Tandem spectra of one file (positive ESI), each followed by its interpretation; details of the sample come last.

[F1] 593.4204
- 81.0704[217] [C6H9+]
- 95.0860[310] [C7H11+]
- 105.0702[183] [C8H9+]
- 107.0858[308] [C8H11+]
- 109.1014[227] [C8H13+]
- 119.0857[190] [C9H11+]
- 121.1013[192]
- 133.1012[168]
- 575.4092[231]
- 593.4207[1000] [C38H57O5+ precursor]
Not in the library, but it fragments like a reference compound (C#CCOC(=O)C1(C)CCC2(C)CCC3(C)C(=C2C1)CC(=O)C1C2(C)CCC(OC(C)=O)C(C)(C)C2CCC13C) offset by +42.0470 = +C3H6. 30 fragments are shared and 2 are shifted. So [M+H]+ of C38H56O5. The formula is firmer than the structure. tR 5.6 min.

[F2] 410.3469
- 81.0705[177] [C6H9+]
- 85.1017[226] [C6H13+]
- 89.0602[1000]
- 95.0859[182] [C7H11+]
- 109.1015[146] [C8H13+]
- 133.0859[552]
- 149.0233[319]
- 177.1124[107]
- 239.1486[232] [C10H23O6+]
- 393.3275[237]
The ion is C21H48NO6+. Another ion of the same compound would help confirm this. tR 5.4 min.

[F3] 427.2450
- 81.0705[56] [C6H9+]
- 93.0704[53] [C7H9+]
- 127.1118[56] [C8H15O+]
- 167.1042[128] [C8H16NaO2+]
- 171.0051[71]
- 189.0157[167] [C8H6NaO4+]
- 301.1406[403] [C16H22NaO4+]
- 302.1438[79]
- 315.1199[117] [C16H20NaO5+]
- 427.2453[1000] [C24H36NaO5+ precursor]
C24H36NaO5+; most likely C24H36O5 as [M+Na]+. No structure assigned. Class: Benzene and substituted derivatives. Another ion of the same compound would help confirm this. tR 5.7 min.

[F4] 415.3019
- 81.0704[85] [C6H9+]
- 89.0602[69]
- 95.0859[110] [C7H11+]
- 97.1015[81] [C7H13+]
- 107.0858[77] [C8H11+]
- 109.1014[82] [C8H13+]
- 119.0857[82] [C9H11+]
- 121.0649[61] [C8H9O+]
- 125.0962[78]
- 415.3019[1000] [C21H44NaO6+ precursor]
C21H44NaO6+; most likely C21H44O6 as [M+Na]+. No structure assigned. Class: Organooxygen compounds. Another ion of the same compound would help confirm this. tR 5.4 min.

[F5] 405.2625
- 81.0704[26]
- 83.0861[42] [C6H11+]
- 95.0860[21]
- 109.1014[450] [C8H13+]
- 110.1048[47]
- 127.1118[901] [C8H15O+]
- 128.1151[91]
- 149.0233[1000] [C8H5O3+]
- 150.0266[53]
- 167.0338[70] [C8H7O4+]
C24H37O5+; most likely C24H36O5 as [M+H]+. No structure assigned. Class: Benzene and substituted derivatives. tR 5.7 min.

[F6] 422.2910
- 89.0602[144]
- 109.1015[297] [C8H13+]
- 127.1118[1000] [C8H15O+]
- 128.1151[97]
- 133.0860[74]
- 149.0233[473] [C8H5O3+]
- 150.0266[37]
- 152.9947[34]
- 162.9790[38]
- 180.9895[175]
The ion is C24H40NO5+. tR 5.7 min.
Ranked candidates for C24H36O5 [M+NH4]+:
CCCCC(CC)COC(=O)c1ccccc1C(=O)OCC(CC)CCC(C)=O (in silico): 0.11
something else: 0.89

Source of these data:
Listed for the study as a whole: Homo sapiens, environmental samples
Mass spectrometer: Orbitrap (Q-Exactive)
Study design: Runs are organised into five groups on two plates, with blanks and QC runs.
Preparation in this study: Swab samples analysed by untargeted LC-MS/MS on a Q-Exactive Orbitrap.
Sample: material: swab
